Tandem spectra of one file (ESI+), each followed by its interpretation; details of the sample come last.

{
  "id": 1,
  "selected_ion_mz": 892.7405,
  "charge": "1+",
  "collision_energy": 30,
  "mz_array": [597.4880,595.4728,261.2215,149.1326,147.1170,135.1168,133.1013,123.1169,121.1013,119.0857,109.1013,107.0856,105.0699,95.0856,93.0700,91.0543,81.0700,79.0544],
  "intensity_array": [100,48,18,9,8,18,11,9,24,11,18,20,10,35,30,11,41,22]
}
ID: [M+NH4]+ of TG 54:8, C57H94O6 (rule-based lipid annotation). Observed at 8.9 min.
Assigned peaks: 79.0544 C6H7+ | 81.0700 C6H9+ | 91.0543 C7H7+ | 93.0700 C7H9+ | 95.0856 C7H11+ | 105.0699 C8H9+ | 107.0856 C8H11+ | 109.1013 C8H13+ | 119.0857 C9H11+ | 133.1013 C10H13+ | 147.1170 C11H15+ | 149.1326 C11H17+ | 261.2215 C18H29O+ | 595.4728 C39H63O4+ | 597.4880 C39H65O4+

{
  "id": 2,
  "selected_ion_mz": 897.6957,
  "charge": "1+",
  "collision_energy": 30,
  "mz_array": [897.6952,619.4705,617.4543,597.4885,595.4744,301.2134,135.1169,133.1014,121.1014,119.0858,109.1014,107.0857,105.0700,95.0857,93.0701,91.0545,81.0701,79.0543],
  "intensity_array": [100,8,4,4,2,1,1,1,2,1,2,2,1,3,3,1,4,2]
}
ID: Ion C57H94NaO6+, likely [M+Na]+ of C57H94O6; structure open. Likely class: Glycerolipids. (p = 0.95). Observed at 8.9 min.
Assigned peaks: 79.0543 C6H7+ | 81.0701 C6H9+ | 91.0545 C7H7+ | 93.0701 C7H9+ | 95.0857 C7H11+ | 105.0700 C8H9+ | 107.0857 C8H11+ | 109.1014 C8H13+ | 119.0858 C9H11+ | 133.1014 C10H13+ | 301.2134 C18H30NaO2+ | 595.4744 C39H63O4+ | 597.4885 C39H65O4+ | 617.4543 C39H62NaO4+ | 619.4705 C39H64NaO4+ | 897.6952 C57H94NaO6+ (precursor)

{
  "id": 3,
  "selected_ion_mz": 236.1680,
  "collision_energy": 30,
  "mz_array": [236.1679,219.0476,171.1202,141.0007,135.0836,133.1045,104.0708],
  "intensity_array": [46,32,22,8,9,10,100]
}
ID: Unassigned. Observed at 8.9 min.

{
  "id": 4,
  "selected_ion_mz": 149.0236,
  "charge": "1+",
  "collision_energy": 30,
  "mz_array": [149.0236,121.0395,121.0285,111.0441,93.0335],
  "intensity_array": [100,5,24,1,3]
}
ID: The ion is C8H5O3+. (p = 1.00). Observed at 8.9 min.
Assigned peaks: 93.0335 C6H5O+ (loss of C2O2) | 121.0285 C7H5O2+ (loss of CO) | 149.0236 C8H5O3+ (precursor)

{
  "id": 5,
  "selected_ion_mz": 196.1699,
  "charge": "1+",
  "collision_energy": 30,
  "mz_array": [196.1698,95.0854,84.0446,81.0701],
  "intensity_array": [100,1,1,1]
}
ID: The ion is C12H22NO+. (p = 1.00). Observed at 8.9 min.
Assigned peaks: 81.0701 C6H9+ | 84.0446 C4H6NO+ | 95.0854 C7H11+ | 196.1698 C12H22NO+ (precursor)

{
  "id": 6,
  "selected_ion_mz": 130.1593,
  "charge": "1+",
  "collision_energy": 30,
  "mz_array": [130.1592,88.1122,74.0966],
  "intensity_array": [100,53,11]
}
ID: The ion is C8H20N+. Likely class: Organonitrogen compounds. (p = 1.00). Observed at 8.9 min.
Assigned peaks: 74.0966 C4H12N+ (loss of C4H8) | 88.1122 C5H14N+ (loss of C3H6) | 130.1592 C8H20N+ (precursor)

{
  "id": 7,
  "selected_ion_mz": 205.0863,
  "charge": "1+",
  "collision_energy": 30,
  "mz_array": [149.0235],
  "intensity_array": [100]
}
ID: The ion is C12H13O3+. May be an in-source fragment. (p = 1.00). Observed at 8.9 min.
Assigned peaks: 149.0235 C8H5O3+ (loss of C4H8)

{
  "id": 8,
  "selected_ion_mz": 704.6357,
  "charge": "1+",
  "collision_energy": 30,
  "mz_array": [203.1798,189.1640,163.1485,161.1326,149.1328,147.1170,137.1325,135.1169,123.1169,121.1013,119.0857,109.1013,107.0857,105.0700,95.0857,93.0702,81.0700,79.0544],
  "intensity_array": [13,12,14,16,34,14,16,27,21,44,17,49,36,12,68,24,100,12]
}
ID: Ion C48H82NO2+, likely [M+NH4]+ of C48H78O2; structure open. (p = 0.90). Observed at 8.9 min.
Assigned peaks: 79.0544 C6H7+ | 81.0700 C6H9+ | 93.0702 C7H9+ | 95.0857 C7H11+ | 105.0700 C8H9+ | 107.0857 C8H11+ | 109.1013 C8H13+ | 119.0857 C9H11+ | 137.1325 C10H17+ | 147.1170 C11H15+ | 149.1328 C11H17+ | 161.1326 C12H17+ | 163.1485 C12H19+ | 189.1640 C14H21+ | 203.1798 C15H23+
Structure candidates for C48H78O2 [M+NH4]+, most likely first: CCC=CCC=CCC=CCCCCCCCC(=O)OC1CCC23CC24CCC2(C)C(C(C)CCC=C(C)C)CCC2(C)C4CCC3C1(C)C, p=0.10 | C=C(C)C1CCC2(C)CCC3(C)C(CCC4C5(C)CCC(OC(=O)CCCCCCCC=CCC=CCC=CCC)C(C)(C)C5CCC43C)C12, p=0.10 | CCC=CCC=CCC=CCCCCCCCC(=O)OC1CCC2(C)C3=C(CCC2C1(C)C)C1(C)CCC(C(C)CCC=C(C)C)C1(C)CC3, p=0.08 | other, p=0.72

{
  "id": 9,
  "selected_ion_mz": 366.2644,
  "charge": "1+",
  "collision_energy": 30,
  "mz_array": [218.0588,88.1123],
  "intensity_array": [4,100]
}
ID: The ion is C21H36NO4+. (p = 0.97). Observed at 8.9 min.
Assigned peaks: 88.1123 C5H14N+

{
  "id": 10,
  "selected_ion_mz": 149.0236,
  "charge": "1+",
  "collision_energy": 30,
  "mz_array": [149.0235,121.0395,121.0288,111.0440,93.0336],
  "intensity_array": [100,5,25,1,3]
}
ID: The ion is C8H5O3+. (p = 1.00). Observed at 9.0 min.
Assigned peaks: 93.0336 C6H5O+ (loss of C2O2) | 121.0288 C7H5O2+ (loss of CO) | 149.0235 C8H5O3+ (precursor)

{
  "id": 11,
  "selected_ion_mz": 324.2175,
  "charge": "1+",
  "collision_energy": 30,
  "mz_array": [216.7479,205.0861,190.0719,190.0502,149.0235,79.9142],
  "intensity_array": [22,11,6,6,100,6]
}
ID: The ion is C18H30NO4+. Likely class: Benzene and substituted derivatives. (p = 0.96). Observed at 9.0 min.
Assigned peaks: 149.0235 C8H5O3+

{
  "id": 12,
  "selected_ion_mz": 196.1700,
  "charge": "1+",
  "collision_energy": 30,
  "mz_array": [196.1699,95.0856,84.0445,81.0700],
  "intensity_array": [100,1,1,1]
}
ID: The ion is C12H22NO+. (p = 1.00). Observed at 9.0 min.
Assigned peaks: 81.0700 C6H9+ | 84.0445 C4H6NO+ | 95.0856 C7H11+ | 196.1699 C12H22NO+ (precursor)

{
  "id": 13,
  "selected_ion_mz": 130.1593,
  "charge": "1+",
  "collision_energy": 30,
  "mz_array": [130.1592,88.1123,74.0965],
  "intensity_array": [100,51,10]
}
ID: The ion is C8H20N+. Likely class: Organonitrogen compounds. (p = 1.00). Observed at 9.0 min.
Assigned peaks: 74.0965 C4H12N+ (loss of C4H8) | 88.1123 C5H14N+ (loss of C3H6) | 130.1592 C8H20N+ (precursor)

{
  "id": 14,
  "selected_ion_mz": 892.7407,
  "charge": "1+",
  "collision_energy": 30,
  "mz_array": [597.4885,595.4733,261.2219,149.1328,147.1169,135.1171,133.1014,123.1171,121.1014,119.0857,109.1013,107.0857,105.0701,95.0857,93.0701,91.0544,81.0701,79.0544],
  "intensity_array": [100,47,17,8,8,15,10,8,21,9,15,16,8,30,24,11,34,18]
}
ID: triacylglycerol; TG 54:8; C57H94O6; [M+NH4]+. Only the total of carbons and double bonds is known. Observed at 9.0 min.
Assigned peaks: 79.0544 C6H7+ | 81.0701 C6H9+ | 91.0544 C7H7+ | 93.0701 C7H9+ | 95.0857 C7H11+ | 105.0701 C8H9+ | 107.0857 C8H11+ | 109.1013 C8H13+ | 119.0857 C9H11+ | 133.1014 C10H13+ | 147.1169 C11H15+ | 149.1328 C11H17+ | 261.2219 C18H29O+ | 595.4733 C39H63O4+ | 597.4885 C39H65O4+

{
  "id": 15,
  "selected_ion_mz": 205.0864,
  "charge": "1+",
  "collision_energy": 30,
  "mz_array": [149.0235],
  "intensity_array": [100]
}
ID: The ion is C12H13O3+. May be an in-source fragment. (p = 0.96). Observed at 9.0 min.
Assigned peaks: 149.0235 C8H5O3+ (loss of C4H8)

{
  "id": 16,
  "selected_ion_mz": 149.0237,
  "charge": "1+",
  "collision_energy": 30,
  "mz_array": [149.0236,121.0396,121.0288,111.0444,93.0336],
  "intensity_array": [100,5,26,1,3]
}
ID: The ion is C8H5O3+. (p = 1.00). Observed at 9.0 min.
Assigned peaks: 93.0336 C6H5O+ (loss of C2O2) | 121.0288 C7H5O2+ (loss of CO) | 149.0236 C8H5O3+ (precursor)

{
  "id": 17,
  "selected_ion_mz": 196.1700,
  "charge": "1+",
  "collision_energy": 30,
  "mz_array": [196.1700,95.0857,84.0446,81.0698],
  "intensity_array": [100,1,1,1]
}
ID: The ion is C12H22NO+. (p = 1.00). Observed at 9.0 min.
Assigned peaks: 81.0698 C6H9+ | 84.0446 C4H6NO+ | 95.0857 C7H11+ | 196.1700 C12H22NO+ (precursor)

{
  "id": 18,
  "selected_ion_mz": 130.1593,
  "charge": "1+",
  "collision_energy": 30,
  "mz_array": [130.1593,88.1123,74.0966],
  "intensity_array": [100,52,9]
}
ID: The ion is C8H20N+. Likely class: Organonitrogen compounds. (p = 1.00). Observed at 9.0 min.
Assigned peaks: 74.0966 C4H12N+ (loss of C4H8) | 88.1123 C5H14N+ (loss of C3H6) | 130.1593 C8H20N+ (precursor)

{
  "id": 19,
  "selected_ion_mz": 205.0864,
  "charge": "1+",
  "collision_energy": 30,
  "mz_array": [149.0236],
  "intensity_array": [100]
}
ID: The ion is C12H13O3+. May be an in-source fragment. (p = 0.95). Observed at 9.0 min.
Assigned peaks: 149.0236 C8H5O3+ (loss of C4H8)

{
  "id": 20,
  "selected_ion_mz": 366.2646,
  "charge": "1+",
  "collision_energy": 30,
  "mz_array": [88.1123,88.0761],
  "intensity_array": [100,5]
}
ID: The ion is C21H36NO4+. (p = 0.99). Observed at 9.0 min.
Assigned peaks: 88.0761 C4H10NO+ | 88.1123 C5H14N+

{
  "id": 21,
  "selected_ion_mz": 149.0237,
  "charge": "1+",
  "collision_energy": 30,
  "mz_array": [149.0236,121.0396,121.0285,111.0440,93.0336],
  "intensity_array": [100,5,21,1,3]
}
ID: The ion is C8H5O3+. (p = 1.00). Observed at 9.0 min.
Assigned peaks: 93.0336 C6H5O+ (loss of C2O2) | 121.0285 C7H5O2+ (loss of CO) | 149.0236 C8H5O3+ (precursor)

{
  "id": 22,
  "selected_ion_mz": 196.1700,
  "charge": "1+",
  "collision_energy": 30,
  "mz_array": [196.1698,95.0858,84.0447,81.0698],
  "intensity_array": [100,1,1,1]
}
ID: The ion is C12H22NO+. (p = 1.00). Observed at 9.1 min.
Assigned peaks: 81.0698 C6H9+ | 84.0447 C4H6NO+ | 95.0858 C7H11+ | 196.1698 C12H22NO+ (precursor)

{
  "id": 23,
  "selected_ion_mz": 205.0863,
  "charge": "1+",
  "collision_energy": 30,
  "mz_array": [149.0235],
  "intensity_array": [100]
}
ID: The ion is C12H13O3+. May be an in-source fragment. (p = 0.96). Observed at 9.1 min.
Assigned peaks: 149.0235 C8H5O3+ (loss of C4H8)

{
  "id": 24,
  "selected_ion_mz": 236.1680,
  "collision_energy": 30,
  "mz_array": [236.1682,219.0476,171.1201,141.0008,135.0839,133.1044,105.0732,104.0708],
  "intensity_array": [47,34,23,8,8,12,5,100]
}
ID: Unknown. Observed at 9.1 min.

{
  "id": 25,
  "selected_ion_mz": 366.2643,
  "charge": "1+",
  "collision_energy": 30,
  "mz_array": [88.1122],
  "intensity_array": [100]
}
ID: The ion is C21H36NO4+. (p = 0.99). Observed at 9.1 min.
Assigned peaks: 88.1122 C5H14N+

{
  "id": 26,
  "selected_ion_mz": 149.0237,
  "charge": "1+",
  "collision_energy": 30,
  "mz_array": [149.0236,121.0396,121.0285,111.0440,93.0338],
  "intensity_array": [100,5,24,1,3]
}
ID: The ion is C8H5O3+. (p = 1.00). Observed at 9.1 min.
Assigned peaks: 93.0338 C6H5O+ (loss of C2O2) | 121.0285 C7H5O2+ (loss of CO) | 149.0236 C8H5O3+ (precursor)

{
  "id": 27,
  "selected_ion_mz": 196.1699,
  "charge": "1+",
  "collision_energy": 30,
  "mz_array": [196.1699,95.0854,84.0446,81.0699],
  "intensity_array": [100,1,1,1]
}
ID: The ion is C12H22NO+. (p = 1.00). Observed at 9.1 min.
Assigned peaks: 81.0699 C6H9+ | 84.0446 C4H6NO+ | 95.0854 C7H11+ | 196.1699 C12H22NO+ (precursor)

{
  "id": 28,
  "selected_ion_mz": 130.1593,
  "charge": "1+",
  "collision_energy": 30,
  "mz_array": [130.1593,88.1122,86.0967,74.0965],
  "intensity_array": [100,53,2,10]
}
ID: The ion is C8H20N+. Likely class: Organonitrogen compounds. (p = 1.00). Observed at 9.1 min.
Assigned peaks: 74.0965 C4H12N+ (loss of C4H8) | 88.1122 C5H14N+ (loss of C3H6) | 130.1593 C8H20N+ (precursor)

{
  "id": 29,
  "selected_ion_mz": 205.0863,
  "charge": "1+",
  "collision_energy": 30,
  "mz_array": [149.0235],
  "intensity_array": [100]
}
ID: The ion is C12H13O3+. May be an in-source fragment. (p = 0.96). Observed at 9.1 min.
Assigned peaks: 149.0235 C8H5O3+ (loss of C4H8)

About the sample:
Sample origin: Arabidopsis thaliana
MS platform: Thermo Q Exactive HF hybrid Orbitrap
This injection: method: lipidomics, CSH C18, positive mode; material: plant tissue
Dataset: Arabidopsis Nit1 knockout metabolomics
